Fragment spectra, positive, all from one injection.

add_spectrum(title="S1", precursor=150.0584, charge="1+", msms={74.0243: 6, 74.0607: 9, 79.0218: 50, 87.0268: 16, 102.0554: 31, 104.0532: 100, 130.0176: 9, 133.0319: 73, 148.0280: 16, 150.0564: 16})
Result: Formula C5H11NO2S, ion [M+H]+. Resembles Methionine (CSCCC(N)C(=O)O) but not peak for peak; possibly an isomer. Elutes at 86 s.
Assigned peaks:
- 133.0319 C5H9O2S+ (loss of NH3)
- 104.0532 C4H10NS+ (loss of CH2O2)
- 102.0554 C4H8NO2+ (loss of CH4S)
- 87.0268 C4H7S+ (loss of CH5NO2)
- 74.0607 C3H8NO+ (loss of C2H4OS)
- 74.0243 C2H4NO2+ (loss of C3H8S)

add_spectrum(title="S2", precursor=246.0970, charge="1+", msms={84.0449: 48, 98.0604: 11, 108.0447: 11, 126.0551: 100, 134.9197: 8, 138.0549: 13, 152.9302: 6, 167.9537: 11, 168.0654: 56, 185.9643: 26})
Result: Composition C10H16NO6+; not identified further. (p = 1.00). Elutes at 89 s.
Assigned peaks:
- 168.0654 C8H10NO3+ (loss of C2H6O3)
- 138.0549 C7H8NO2+
- 126.0551 C6H8NO2+
- 108.0447 C6H6NO+
- 98.0604 C5H8NO+
- 84.0449 C4H6NO+

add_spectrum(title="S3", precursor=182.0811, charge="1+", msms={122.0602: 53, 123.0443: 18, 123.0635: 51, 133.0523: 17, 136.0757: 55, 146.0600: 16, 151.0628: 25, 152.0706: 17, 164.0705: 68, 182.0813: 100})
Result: Likely formula C9H11NO3 ([M+H]+, ion C9H12NO3+). (p = 0.88). Elutes at 104 s.
Assigned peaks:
- 182.0813 C9H12NO3+ precursor
- 164.0705 C9H10NO2+ (loss of H2O)
- 152.0706 C8H10NO2+ (loss of CH2O)
- 151.0628 C8H9NO2+•
- 146.0600 C9H8NO+ (loss of 2 H2O)
- 136.0757 C8H10NO+ (loss of CH2O2)
- 133.0523 C8H7NO+•
- 123.0443 C7H7O2+ (loss of C2H5NO)
- 122.0602 C7H8NO+ (loss of C2H4O2)

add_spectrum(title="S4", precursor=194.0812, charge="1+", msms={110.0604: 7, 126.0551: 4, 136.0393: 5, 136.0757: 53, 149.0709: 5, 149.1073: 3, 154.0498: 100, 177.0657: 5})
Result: Likely formula C10H11NO3 ([M+H]+, ion C10H12NO3+). (p = 0.77). Elutes at 112 s.
Assigned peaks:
- 154.0498 C7H8NO3+ (loss of C3H4)
- 136.0757 C8H10NO+ (loss of C2H2O2)
- 136.0393 C7H6NO2+ (loss of C3H6O)
- 110.0604 C6H8NO+ (loss of C4H4O2)
Ranked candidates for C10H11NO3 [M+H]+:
- prop-2-enyl 5-amino-2-hydroxybenzoate, C=CCOC(=O)c1cc(N)ccc1O: 0.30
- prop-2-enyl 3-amino-4-hydroxybenzoate, C=CCOC(=O)c1ccc(O)c(N)c1: 0.08
- something else: 0.62

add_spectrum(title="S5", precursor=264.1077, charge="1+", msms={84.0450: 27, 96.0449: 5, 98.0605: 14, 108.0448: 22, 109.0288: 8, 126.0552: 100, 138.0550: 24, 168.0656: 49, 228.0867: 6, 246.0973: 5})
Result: Likely formula C10H17NO7 ([M+H]+, ion C10H18NO7+). (p = 1.00). Elutes at 133 s.
Assigned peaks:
- 246.0973 C10H16NO6+ (loss of H2O)
- 228.0867 C10H14NO5+ (loss of 2 H2O)
- 168.0656 C8H10NO3+ (loss of C2H8O4)
- 138.0550 C7H8NO2+
- 126.0552 C6H8NO2+
- 109.0288 C6H5O2+
- 108.0448 C6H6NO+
- 98.0605 C5H8NO+
- 96.0449 C5H6NO+
- 84.0450 C4H6NO+
Ranked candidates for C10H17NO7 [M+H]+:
- CC(=O)NC1C(O)OC(COC(C)=O)C(O)C1O: 0.28
- CC(=O)N(C(C)=O)C1C(O)OC(CO)C(O)C1O: 0.09
- something else: 0.63

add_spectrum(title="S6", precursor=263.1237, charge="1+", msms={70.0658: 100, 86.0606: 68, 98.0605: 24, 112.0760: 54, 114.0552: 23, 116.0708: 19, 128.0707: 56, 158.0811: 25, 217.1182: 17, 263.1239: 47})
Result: Likely formula C10H18N2O6 ([M+H]+, ion C10H19N2O6+). (p = 0.99). Elutes at 113 s.
Assigned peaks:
- 263.1239 C10H19N2O6+ precursor
- 217.1182 C9H17N2O4+ (loss of CH2O2)
- 158.0811 C7H12NO3+
- 128.0707 C6H10NO2+
- 116.0708 C5H10NO2+
- 114.0552 C5H8NO2+
- 112.0760 C6H10NO+
- 98.0605 C5H8NO+
- 86.0606 C4H8NO+
- 70.0658 C4H8N+

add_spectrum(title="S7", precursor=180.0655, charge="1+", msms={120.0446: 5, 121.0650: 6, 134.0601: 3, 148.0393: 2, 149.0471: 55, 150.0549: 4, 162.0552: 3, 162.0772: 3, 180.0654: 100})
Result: Composition C9H10NO3+; not identified further. (p = 0.98). Elutes at 109 s.
Assigned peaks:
- 180.0654 C9H10NO3+ precursor
- 162.0552 C9H8NO2+ (loss of H2O)
- 150.0549 C8H8NO2+ (loss of CH2O)
- 149.0471 C8H7NO2+•
- 134.0601 C8H8NO+ (loss of CH2O2)
- 121.0650 C8H9O+ (loss of CHNO2)
- 120.0446 C7H6NO+ (loss of C2H4O2)
Ranked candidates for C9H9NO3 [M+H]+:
- 1-methoxyindole-2,3-diol, COn1c(O)c(O)c2ccccc21: 0.10
- 1-methoxyindole-5,6-diol, COn1ccc2cc(O)c(O)cc21: 0.06
- something else: 0.84

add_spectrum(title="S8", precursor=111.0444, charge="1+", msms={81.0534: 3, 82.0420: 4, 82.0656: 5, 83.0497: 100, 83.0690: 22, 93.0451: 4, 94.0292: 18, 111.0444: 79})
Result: Composition C6H7O2+; not identified further. May be an in-source fragment. (p = 0.94). Elutes at 128 s.
Assigned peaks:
- 111.0444 C6H7O2+ precursor
- 83.0497 C5H7O+ (loss of CO)

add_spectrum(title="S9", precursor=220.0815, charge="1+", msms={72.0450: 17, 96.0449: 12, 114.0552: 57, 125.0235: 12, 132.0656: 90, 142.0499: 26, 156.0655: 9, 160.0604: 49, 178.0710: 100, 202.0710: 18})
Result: Composition C8H14NO6+; not identified further. (p = 1.00). Elutes at 133 s.
Assigned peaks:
- 202.0710 C8H12NO5+ (loss of H2O)
- 178.0710 C6H12NO5+ (loss of C2H2O)
- 160.0604 C6H10NO4+ (loss of C2H4O2)
- 156.0655 C7H10NO3+ (loss of CH2O2 + H2O)
- 142.0499 C6H8NO3+ (loss of C2H6O3)
- 132.0656 C5H10NO3+ (loss of C3H4O3)
- 125.0235 C6H5O3+ (loss of C2H9NO3)
- 114.0552 C5H8NO2+
- 96.0449 C5H6NO+
- 72.0450 C3H6NO+
Ranked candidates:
- N-acetyl-glucosaminic acid, CC(=O)NC(C(=O)O)C(O)C(O)C(O)CO as [M+H-H2O]+: 0.09
- CC(=O)NC1C(=O)OC(CO)C(O)C1O as [M+H]+: 0.09
- something else: 0.82

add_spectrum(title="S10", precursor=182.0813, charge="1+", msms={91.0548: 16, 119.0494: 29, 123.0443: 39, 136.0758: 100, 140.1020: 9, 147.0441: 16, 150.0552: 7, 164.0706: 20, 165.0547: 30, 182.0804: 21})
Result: [M+H]+, C9H11NO3, c1(CC(N)C(=O)O)ccc(O)cc1, Tyrosine [level 2]. Elutes at 141 s.
Assigned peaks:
- 182.0804 C9H12NO3+ precursor
- 165.0547 C9H9O3+ (loss of NH3)
- 147.0441 C9H7O2+ (loss of H2O + NH3)
- 136.0758 C8H10NO+ (loss of CH2O2)
- 123.0443 C7H7O2+ (loss of C2H5NO)
- 119.0494 C8H7O+ (loss of CH5NO2)
- 91.0548 C7H7+ (loss of C2H5NO3)

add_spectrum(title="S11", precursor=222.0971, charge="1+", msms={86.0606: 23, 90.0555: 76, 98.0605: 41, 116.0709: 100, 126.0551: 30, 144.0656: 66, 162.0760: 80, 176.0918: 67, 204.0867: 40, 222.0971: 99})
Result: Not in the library, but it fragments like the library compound (O=C(O)CC(NCC(O)C(O)CO)C(=O)O) offset by -15.9949 = -O. 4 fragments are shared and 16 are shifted. Likely C8H15NO6, observed as [M+H]+. The link is tentative. Elutes at 93 s.
Assigned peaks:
- 222.0971 C8H16NO6+ precursor
- 204.0867 C8H14NO5+ (loss of H2O)
- 176.0918 C7H14NO4+ (loss of CH2O2)
- 162.0760 C6H12NO4+ (loss of C2H4O2)
- 144.0656 C6H10NO3+ (loss of C2H6O3)
- 126.0551 C6H8NO2+ (loss of C2H8O4)
- 116.0709 C5H10NO2+
- 98.0605 C5H8NO+
- 86.0606 C4H8NO+

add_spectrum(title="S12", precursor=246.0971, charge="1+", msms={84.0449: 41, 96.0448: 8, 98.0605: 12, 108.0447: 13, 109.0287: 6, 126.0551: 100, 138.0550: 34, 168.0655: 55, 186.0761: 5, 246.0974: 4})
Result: Composition C10H16NO6+; not identified further. Likely class: Organooxygen compounds. (p = 1.00). Elutes at 113 s.
Assigned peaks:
- 246.0974 C10H16NO6+ precursor
- 186.0761 C8H12NO4+ (loss of C2H4O2)
- 168.0655 C8H10NO3+ (loss of C2H6O3)
- 138.0550 C7H8NO2+
- 126.0551 C6H8NO2+
- 109.0287 C6H5O2+
- 108.0447 C6H6NO+
- 98.0605 C5H8NO+
- 96.0448 C5H6NO+
- 84.0449 C4H6NO+

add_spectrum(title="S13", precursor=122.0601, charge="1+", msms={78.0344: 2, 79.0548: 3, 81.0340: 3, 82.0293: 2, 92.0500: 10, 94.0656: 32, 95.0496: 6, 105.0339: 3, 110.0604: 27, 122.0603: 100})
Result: Composition C7H8NO+; not identified further. (p = 0.99). Elutes at 75 s.
Assigned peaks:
- 122.0603 C7H8NO+ precursor
- 105.0339 C7H5O+ (loss of NH3)
- 95.0496 C6H7O+ (loss of HCN)
- 94.0656 C6H8N+ (loss of CO)
- 92.0500 C6H6N+ (loss of CH2O)
- 82.0293 C4H4NO+ (loss of C3H4)
- 81.0340 C5H5O+ (loss of C2H3N)
- 79.0548 C6H7+ (loss of HNCO)
- 78.0344 C5H4N+ (loss of C2H4O)

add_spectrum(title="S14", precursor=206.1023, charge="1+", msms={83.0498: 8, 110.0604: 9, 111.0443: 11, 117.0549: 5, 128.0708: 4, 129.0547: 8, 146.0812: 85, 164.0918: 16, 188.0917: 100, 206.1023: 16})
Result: Likely formula C8H15NO5 ([M+H]+, ion C8H16NO5+). Likely class: Organooxygen compounds. (p = 0.88). Elutes at 101 s.
Assigned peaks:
- 206.1023 C8H16NO5+ precursor
- 188.0917 C8H14NO4+ (loss of H2O)
- 164.0918 C6H14NO4+ (loss of C2H2O)
- 146.0812 C6H12NO3+ (loss of C2H4O2)
- 129.0547 C6H9O3+ (loss of C2H7NO2)
- 128.0708 C6H10NO2+ (loss of C2H6O3)
- 117.0549 C5H9O3+ (loss of C3H7NO2)
- 111.0443 C6H7O2+ (loss of C2H9NO3)
- 110.0604 C6H8NO+ (loss of C2H8O4)
- 83.0498 C5H7O+
Ranked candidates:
- 1-Deoxy-N-acetylglucosamine, CC(=O)NC1COC(CO)C(O)C1O as [M+H]+: 0.24
- N-(1,3,4,5,6-pentahydroxyhexan-2-yl)acetamide, CC(=O)NC(CO)C(O)C(O)C(O)CO as [M+H-H2O]+: 0.08
- CC(=O)NC1C(O)COC(CO)C1O as [M+H]+: 0.07
- CC(=O)NCC1OC(CO)C(O)C1O as [M+H]+: 0.06
- CC(=O)NC1COC(C(O)CO)C1O as [M+H]+: 0.05
- something else: 0.50

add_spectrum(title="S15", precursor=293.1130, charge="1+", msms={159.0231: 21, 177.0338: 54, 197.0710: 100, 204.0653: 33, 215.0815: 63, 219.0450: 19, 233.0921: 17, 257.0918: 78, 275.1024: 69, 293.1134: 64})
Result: Composition C14H17N2O5+; not identified further. (p = 0.98). Elutes at 133 s.
Assigned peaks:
- 293.1134 C14H17N2O5+ precursor
- 275.1024 C14H15N2O4+ (loss of H2O)
- 257.0918 C14H13N2O3+ (loss of 2 H2O)
- 233.0921 C12H13N2O3+ (loss of C2H4O2)
- 215.0815 C12H11N2O2+ (loss of C2H6O3)
- 204.0653 C11H10NO3+ (loss of C3H7NO2)
- 197.0710 C12H9N2O+ (loss of C2H8O4)

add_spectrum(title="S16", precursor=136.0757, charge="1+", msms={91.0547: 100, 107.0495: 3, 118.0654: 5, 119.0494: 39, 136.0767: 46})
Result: Composition C8H10NO+; not identified further. (p = 1.00). Elutes at 120 s.
Assigned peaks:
- 136.0767 C8H10NO+ precursor
- 119.0494 C8H7O+ (loss of NH3)
- 118.0654 C8H8N+ (loss of H2O)
- 91.0547 C7H7+ (loss of CH3NO)

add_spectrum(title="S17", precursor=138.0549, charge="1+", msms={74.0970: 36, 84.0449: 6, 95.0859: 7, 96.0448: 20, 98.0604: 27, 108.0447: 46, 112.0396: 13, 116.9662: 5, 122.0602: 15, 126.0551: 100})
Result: Composition C7H8NO2+; not identified further. (p = 1.00). Elutes at 111 s.
Assigned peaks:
- 112.0396 C5H6NO2+ (loss of C2H2)
- 108.0447 C6H6NO+ (loss of CH2O)
- 96.0448 C5H6NO+ (loss of C2H2O)
- 84.0449 C4H6NO+ (loss of C3H2O)

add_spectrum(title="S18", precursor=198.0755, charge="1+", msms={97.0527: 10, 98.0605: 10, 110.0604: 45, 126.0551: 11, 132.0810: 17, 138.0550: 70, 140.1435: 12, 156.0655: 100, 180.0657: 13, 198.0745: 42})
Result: Composition C9H12NO4+; not identified further. (p = 1.00). Elutes at 111 s.
Assigned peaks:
- 198.0745 C9H12NO4+ precursor
- 180.0657 C9H10NO3+ (loss of H2O)
- 156.0655 C7H10NO3+ (loss of C2H2O)
- 138.0550 C7H8NO2+ (loss of C2H4O2)
- 126.0551 C6H8NO2+ (loss of C3H4O2)
- 110.0604 C6H8NO+ (loss of C3H4O3)
- 98.0605 C5H8NO+

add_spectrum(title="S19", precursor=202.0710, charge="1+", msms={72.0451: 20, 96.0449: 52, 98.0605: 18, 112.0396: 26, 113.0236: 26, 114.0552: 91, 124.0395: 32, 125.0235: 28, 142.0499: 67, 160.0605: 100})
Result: Composition C8H12NO5+; not identified further. (p = 1.00). Elutes at 88 s.
Assigned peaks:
- 160.0605 C6H10NO4+ (loss of C2H2O)
- 142.0499 C6H8NO3+ (loss of C2H4O2)
- 125.0235 C6H5O3+ (loss of C2H7NO2)
- 124.0395 C6H6NO2+ (loss of C2H6O3)
- 114.0552 C5H8NO2+ (loss of C3H4O3)
- 113.0236 C5H5O3+ (loss of C3H7NO2)
- 112.0396 C5H6NO2+ (loss of C3H6O3)
- 98.0605 C5H8NO+
- 96.0449 C5H6NO+
- 72.0451 C3H6NO+
Ranked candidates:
- CC(=O)NC1C(=O)OC(CO)C(O)C1O as [M+H-H2O]+: 0.15
- CC(=O)NC1=CC(O)C(CO)OC1=O as [M+H]+: 0.12
- CC(=O)NC1C2OCC(O2)C2OC12O as [M+H]+: 0.05
- something else: 0.68

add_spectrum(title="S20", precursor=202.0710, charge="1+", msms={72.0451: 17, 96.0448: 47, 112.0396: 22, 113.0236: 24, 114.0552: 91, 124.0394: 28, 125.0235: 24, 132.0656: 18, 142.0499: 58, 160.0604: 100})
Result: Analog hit: N-acetylglucosamine | CC(O)=NC1C(O)OC(CO)C(O)C1O | [M+H-2H2O]+ | delta +15.9949 | +O. (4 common, 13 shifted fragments) Ion formula C8H12NO5+. The scaffold is a hypothesis. Elutes at 130 s.
Assigned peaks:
- 160.0604 C6H10NO4+ (loss of C2H2O)
- 142.0499 C6H8NO3+ (loss of C2H4O2)
- 125.0235 C6H5O3+ (loss of C2H7NO2)
- 124.0394 C6H6NO2+ (loss of C2H6O3)
- 114.0552 C5H8NO2+ (loss of C3H4O3)
- 113.0236 C5H5O3+ (loss of C3H7NO2)
- 112.0396 C5H6NO2+ (loss of C3H6O3)
- 96.0448 C5H6NO+

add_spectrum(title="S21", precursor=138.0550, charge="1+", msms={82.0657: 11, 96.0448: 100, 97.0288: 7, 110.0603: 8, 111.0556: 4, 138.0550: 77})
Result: Composition C7H8NO2+; not identified further. (p = 0.99). Elutes at 144 s.
Assigned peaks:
- 138.0550 C7H8NO2+ precursor
- 110.0603 C6H8NO+ (loss of CO)
- 97.0288 C5H5O2+ (loss of C2H3N)
- 96.0448 C5H6NO+ (loss of C2H2O)
- 82.0657 C5H8N+ (loss of C2O2)

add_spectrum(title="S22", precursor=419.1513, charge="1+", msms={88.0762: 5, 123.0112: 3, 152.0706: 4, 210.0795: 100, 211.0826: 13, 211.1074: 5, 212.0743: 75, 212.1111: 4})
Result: Composition C14H31N2O8S2+; not identified further. Likely class: Oxazinanes. (p = 0.97). Elutes at 78 s.
Assigned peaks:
- 212.1111 C11H18NOS+
- 212.0743 C10H14NO2S+
- 211.1074 C10H15N2O3+
- 210.0795 C7H16NO4S+
- 152.0706 C8H10NO2+
- 88.0762 C4H10NO+

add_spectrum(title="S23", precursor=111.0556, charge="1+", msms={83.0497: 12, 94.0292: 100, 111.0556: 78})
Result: Likely formula C5H6N2O ([M+H]+, ion C5H7N2O+). (p = 0.95). Elutes at 135 s.
Assigned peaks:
- 111.0556 C5H7N2O+ precursor
- 94.0292 C5H4NO+ (loss of NH3)

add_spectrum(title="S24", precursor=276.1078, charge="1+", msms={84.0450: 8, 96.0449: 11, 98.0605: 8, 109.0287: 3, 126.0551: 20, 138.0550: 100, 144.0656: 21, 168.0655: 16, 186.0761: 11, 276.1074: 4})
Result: Composition C11H18NO7+; not identified further. (p = 1.00). Elutes at 138 s.
Assigned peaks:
- 276.1074 C11H18NO7+ precursor
- 186.0761 C8H12NO4+ (loss of C3H6O3)
- 168.0655 C8H10NO3+
- 144.0656 C6H10NO3+
- 138.0550 C7H8NO2+
- 126.0551 C6H8NO2+
- 98.0605 C5H8NO+
- 96.0449 C5H6NO+
- 84.0450 C4H6NO+

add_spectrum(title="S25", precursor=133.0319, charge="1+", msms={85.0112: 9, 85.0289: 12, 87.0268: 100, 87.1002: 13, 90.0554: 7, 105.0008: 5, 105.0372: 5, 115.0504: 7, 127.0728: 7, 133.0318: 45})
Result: Likely formula C5H8O2S ([M+H]+, ion C5H9O2S+). (p = 0.92). Elutes at 103 s.
Assigned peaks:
- 133.0318 C5H9O2S+ precursor
- 105.0372 C4H9OS+ (loss of CO)
- 105.0008 C3H5O2S+ (loss of C2H4)
- 87.0268 C4H7S+ (loss of CH2O2)
- 85.0289 C4H5O2+ (loss of CH4S)
- 85.0112 C4H5S+ (loss of CH4O2)
Ranked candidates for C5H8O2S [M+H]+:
- 3-methylsulfanyloxolan-2-one, CSC1CCOC1=O: 0.49
- C=CCOC(=O)SC (in silico): 0.04
- something else: 0.47

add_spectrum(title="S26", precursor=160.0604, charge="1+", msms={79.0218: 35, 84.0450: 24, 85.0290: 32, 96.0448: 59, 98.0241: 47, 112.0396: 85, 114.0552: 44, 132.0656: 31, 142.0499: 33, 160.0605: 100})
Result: Composition C6H10NO4+; not identified further. (p = 1.00). Elutes at 94 s.
Assigned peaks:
- 160.0605 C6H10NO4+ precursor
- 142.0499 C6H8NO3+ (loss of H2O)
- 132.0656 C5H10NO3+ (loss of CO)
- 114.0552 C5H8NO2+ (loss of CH2O2)
- 112.0396 C5H6NO2+ (loss of CH4O2)
- 98.0241 C4H4NO2+ (loss of C2H6O2)
- 96.0448 C5H6NO+ (loss of CH2O2 + H2O)
- 85.0290 C4H5O2+ (loss of C2H5NO2)
- 84.0450 C4H6NO+ (loss of C2H4O3)

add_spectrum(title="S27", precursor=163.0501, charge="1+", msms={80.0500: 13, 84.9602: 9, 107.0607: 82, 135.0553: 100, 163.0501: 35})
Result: Composition C8H7N2O2+; not identified further. (p = 1.00). Elutes at 114 s.
Assigned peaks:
- 163.0501 C8H7N2O2+ precursor
- 135.0553 C7H7N2O+ (loss of CO)
- 107.0607 C6H7N2+ (loss of C2O2)
- 80.0500 C5H6N+ (loss of C3HNO2)

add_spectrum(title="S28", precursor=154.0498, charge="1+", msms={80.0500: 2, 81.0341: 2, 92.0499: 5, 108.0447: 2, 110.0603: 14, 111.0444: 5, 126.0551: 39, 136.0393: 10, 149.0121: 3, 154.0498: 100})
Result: [M+H]+ of C7H7NO3. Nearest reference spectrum 3-amino-5-hydroxybenzoic acid, Nc1cc(O)cc(C(=O)O)c1; the fit is partial, so an isomer is as likely. Elutes at 135 s.
Assigned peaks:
- 154.0498 C7H8NO3+ precursor
- 136.0393 C7H6NO2+ (loss of H2O)
- 126.0551 C6H8NO2+ (loss of CO)
- 111.0444 C6H7O2+ (loss of HNCO)
- 110.0603 C6H8NO+ (loss of CO2)
- 108.0447 C6H6NO+ (loss of CH2O2)
- 92.0499 C6H6N+ (loss of CH2O3)
- 81.0341 C5H5O+ (loss of C2H3NO2)
- 80.0500 C5H6N+ (loss of C2H2O3)

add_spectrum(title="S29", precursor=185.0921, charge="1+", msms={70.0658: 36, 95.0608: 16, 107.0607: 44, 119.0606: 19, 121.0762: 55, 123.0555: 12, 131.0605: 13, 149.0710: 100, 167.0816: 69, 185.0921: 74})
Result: Likely formula C8H12N2O3 ([M+H]+, ion C8H13N2O3+). (p = 0.93). Elutes at 128 s.
Assigned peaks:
- 185.0921 C8H13N2O3+ precursor
- 167.0816 C8H11N2O2+ (loss of H2O)
- 149.0710 C8H9N2O+ (loss of 2 H2O)
- 131.0605 C8H7N2+ (loss of 3 H2O)
- 123.0555 C6H7N2O+ (loss of C2H6O2)
- 121.0762 C7H9N2+ (loss of CH2O2 + H2O)
- 119.0606 C7H7N2+ (loss of CH6O3)
- 107.0607 C6H7N2+ (loss of C2H6O3)
- 95.0608 C5H7N2+ (loss of C3H6O3)
- 70.0658 C4H8N+
Ranked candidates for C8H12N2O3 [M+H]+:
- 4-pyrazin-2-ylbutane-1,2,3-triol, OCC(O)C(O)Cc1cnccn1: 0.18
- 3-[3-(hydroxymethyl)pyrazin-2-yl]propane-1,2-diol, OCc1nccnc1CC(O)CO: 0.18
- something else: 0.64

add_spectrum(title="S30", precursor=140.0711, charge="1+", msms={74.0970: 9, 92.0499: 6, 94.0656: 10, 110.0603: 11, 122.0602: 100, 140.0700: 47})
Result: Likely formula C7H9NO2 ([M+H]+, ion C7H10NO2+). (p = 0.91). Elutes at 103 s.
Assigned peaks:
- 140.0700 C7H10NO2+ precursor
- 122.0602 C7H8NO+ (loss of H2O)
- 110.0603 C6H8NO+ (loss of CH2O)
- 94.0656 C6H8N+ (loss of CH2O2)
- 92.0499 C6H6N+ (loss of CH4O2)

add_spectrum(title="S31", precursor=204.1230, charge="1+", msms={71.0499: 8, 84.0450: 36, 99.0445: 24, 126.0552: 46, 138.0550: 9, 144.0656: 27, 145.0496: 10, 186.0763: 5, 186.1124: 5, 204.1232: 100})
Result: Composition C9H18NO4+; not identified further. (p = 0.99). Elutes at 101 s.
Assigned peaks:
- 204.1232 C9H18NO4+ precursor
- 186.1124 C9H16NO3+ (loss of H2O)
- 145.0496 C6H9O4+ (loss of C3H9N)
- 144.0656 C6H10NO3+ (loss of C3H8O)
- 138.0550 C7H8NO2+ (loss of C2H10O2)
- 126.0552 C6H8NO2+ (loss of C3H10O2)
- 99.0445 C5H7O2+
- 84.0450 C4H6NO+
- 71.0499 C4H7O+

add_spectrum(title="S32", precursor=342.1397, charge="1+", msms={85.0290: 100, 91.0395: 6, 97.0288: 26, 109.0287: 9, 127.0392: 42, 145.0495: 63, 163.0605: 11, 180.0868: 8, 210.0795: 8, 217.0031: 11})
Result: Likely formula C12H20O10 ([M+NH4]+, ion C12H24NO10+). (p = 0.97). Elutes at 99 s.
Assigned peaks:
- 180.0868 C6H14NO5+
- 163.0605 C6H11O5+
- 145.0495 C6H9O4+
- 127.0392 C6H7O3+
- 109.0287 C6H5O2+
- 97.0288 C5H5O2+
- 91.0395 C3H7O3+
- 85.0290 C4H5O2+
Ranked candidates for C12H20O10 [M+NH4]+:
- bis-fructose 2',1:2,1'-dianhydride, OCC1OC2(COC3(CO2)OC(CO)C(O)C3O)C(O)C1O: 0.11
- OCC1OC(O)C(O)C(O)C1OC1OC2COC(C2O)C1O: 0.10
- OCC1OC2OCC3(OCC(O)C(O)C3O)OC2C(O)C1O: 0.10
- OCC1OC2OC3C(OC(CO)C(O)C3O)OC2C(O)C1O: 0.10
- OCC1OC2OCC3(OC(CO)C(O)C3O)OC2C(O)C1O: 0.09
- something else: 0.50

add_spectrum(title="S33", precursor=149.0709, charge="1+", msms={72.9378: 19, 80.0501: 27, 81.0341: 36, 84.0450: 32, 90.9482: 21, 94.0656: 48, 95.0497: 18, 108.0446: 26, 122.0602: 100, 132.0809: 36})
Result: Composition C8H9N2O+; not identified further. (p = 0.99). Elutes at 129 s.
Assigned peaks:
- 122.0602 C7H8NO+ (loss of HCN)
- 108.0446 C6H6NO+ (loss of C2H3N)
- 95.0497 C6H7O+ (loss of C2H2N2)
- 94.0656 C6H8N+ (loss of C2HNO)
- 84.0450 C4H6NO+ (loss of C4H3N)
- 81.0341 C5H5O+ (loss of C3H4N2)
- 80.0501 C5H6N+ (loss of C3H3NO)

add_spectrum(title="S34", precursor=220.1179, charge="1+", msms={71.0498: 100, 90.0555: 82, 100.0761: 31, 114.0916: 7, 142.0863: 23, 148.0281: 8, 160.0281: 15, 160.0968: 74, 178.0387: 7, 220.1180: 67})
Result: Likely formula C9H17NO5 ([M+H]+, ion C9H18NO5+). (p = 0.95). Elutes at 97 s.
Assigned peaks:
- 220.1180 C9H18NO5+ precursor
- 160.0968 C7H14NO3+ (loss of C2H4O2)
- 142.0863 C7H12NO2+ (loss of C2H6O3)
- 114.0916 C6H12NO+
- 100.0761 C5H10NO+
- 90.0555 C3H8NO2+
- 71.0498 C4H7O+
Ranked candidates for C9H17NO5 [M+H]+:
- pantothenic acid, CC(C)(CO)C(O)C(=O)NCCC(=O)O: 0.27
- something else: 0.73

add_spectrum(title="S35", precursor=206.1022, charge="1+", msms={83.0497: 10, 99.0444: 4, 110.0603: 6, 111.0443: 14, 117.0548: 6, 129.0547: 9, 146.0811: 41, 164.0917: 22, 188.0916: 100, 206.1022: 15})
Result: Likely formula C8H15NO5 ([M+H]+, ion C8H16NO5+). (p = 0.88). Elutes at 76 s.
Assigned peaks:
- 206.1022 C8H16NO5+ precursor
- 188.0916 C8H14NO4+ (loss of H2O)
- 164.0917 C6H14NO4+ (loss of C2H2O)
- 146.0811 C6H12NO3+ (loss of C2H4O2)
- 129.0547 C6H9O3+ (loss of C2H7NO2)
- 117.0548 C5H9O3+ (loss of C3H7NO2)
- 111.0443 C6H7O2+ (loss of C2H9NO3)
- 110.0603 C6H8NO+ (loss of C2H8O4)
- 99.0444 C5H7O2+
- 83.0497 C5H7O+
Ranked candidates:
- 1-Deoxy-N-acetylglucosamine, CC(=O)NC1COC(CO)C(O)C1O as [M+H]+: 0.24
- N-(1,3,4,5,6-pentahydroxyhexan-2-yl)acetamide, CC(=O)NC(CO)C(O)C(O)C(O)CO as [M+H-H2O]+: 0.08
- CC(=O)NC1C(O)COC(CO)C1O as [M+H]+: 0.07
- CC(=O)NCC1OC(CO)C(O)C1O as [M+H]+: 0.06
- CC(=O)NC1COC(C(O)CO)C1O as [M+H]+: 0.05
- something else: 0.50

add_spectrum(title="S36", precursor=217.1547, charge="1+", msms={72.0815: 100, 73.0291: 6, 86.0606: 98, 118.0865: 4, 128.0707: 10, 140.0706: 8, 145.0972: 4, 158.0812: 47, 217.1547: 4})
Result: Likely formula C10H20N2O3 ([M+H]+, ion C10H21N2O3+). (p = 0.97). Elutes at 137 s.
Assigned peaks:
- 217.1547 C10H21N2O3+ precursor
- 158.0812 C7H12NO3+ (loss of C3H9N)
- 140.0706 C7H10NO2+ (loss of C3H11NO)
- 128.0707 C6H10NO2+ (loss of C4H11NO)
- 118.0865 C5H12NO2+ (loss of C5H9NO)
- 86.0606 C4H8NO+
- 73.0291 C3H5O2+
- 72.0815 C4H10N+

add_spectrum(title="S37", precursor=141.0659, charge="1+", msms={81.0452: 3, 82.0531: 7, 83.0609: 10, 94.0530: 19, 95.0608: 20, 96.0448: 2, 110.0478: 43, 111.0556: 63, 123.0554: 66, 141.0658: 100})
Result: Likely formula C6H8N2O2 ([M+H]+, ion C6H9N2O2+). (p = 0.92). Elutes at 124 s.
Assigned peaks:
- 141.0658 C6H9N2O2+ precursor
- 123.0554 C6H7N2O+ (loss of H2O)
- 111.0556 C5H7N2O+ (loss of CH2O)
- 110.0478 C5H6N2O+•
- 95.0608 C5H7N2+ (loss of CH2O2)
- 94.0530 C5H6N2+•
- 83.0609 C4H7N2+ (loss of C2H2O2)
Ranked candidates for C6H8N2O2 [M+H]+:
- 2-hydroxy-3-(1H-imidazol-5-yl)propanal, O=CC(O)Cc1cnc[nH]1: 0.41
- imidazole propionate, O=C(O)CCc1c[nH]cn1: 0.03
- something else: 0.56

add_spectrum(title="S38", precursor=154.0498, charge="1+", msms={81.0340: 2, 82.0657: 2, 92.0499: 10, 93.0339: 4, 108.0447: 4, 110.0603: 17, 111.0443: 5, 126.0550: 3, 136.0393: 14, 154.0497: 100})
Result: Neutral formula C7H7NO3 ([M+H]+); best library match 3-amino-5-hydroxybenzoic acid, SMILES Nc1cc(O)cc(C(=O)O)c1. Isomers are not excluded. Elutes at 112 s.
Assigned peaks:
- 154.0497 C7H8NO3+ precursor
- 136.0393 C7H6NO2+ (loss of H2O)
- 126.0550 C6H8NO2+ (loss of CO)
- 111.0443 C6H7O2+ (loss of HNCO)
- 110.0603 C6H8NO+ (loss of CO2)
- 108.0447 C6H6NO+ (loss of CH2O2)
- 93.0339 C6H5O+ (loss of CH3NO2)
- 92.0499 C6H6N+ (loss of CH2O3)
- 82.0657 C5H8N+ (loss of C2O3)
- 81.0340 C5H5O+ (loss of C2H3NO2)

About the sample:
Organism: Streptomyces sp. 11-1-2
Acquired on: Q Exactive
Genotype: wild type
Material: agar culture ethyl acetate extract
Medium: yeast extract-malt extract-starch agar
Time: 14 days
Strain: 11-1-2
Title: Metabolomics of plant pathogen Streptomyces sp. 11-1-2
Tags: Streptomyces, Phytotoxin, Plant pathogen, metabolomics
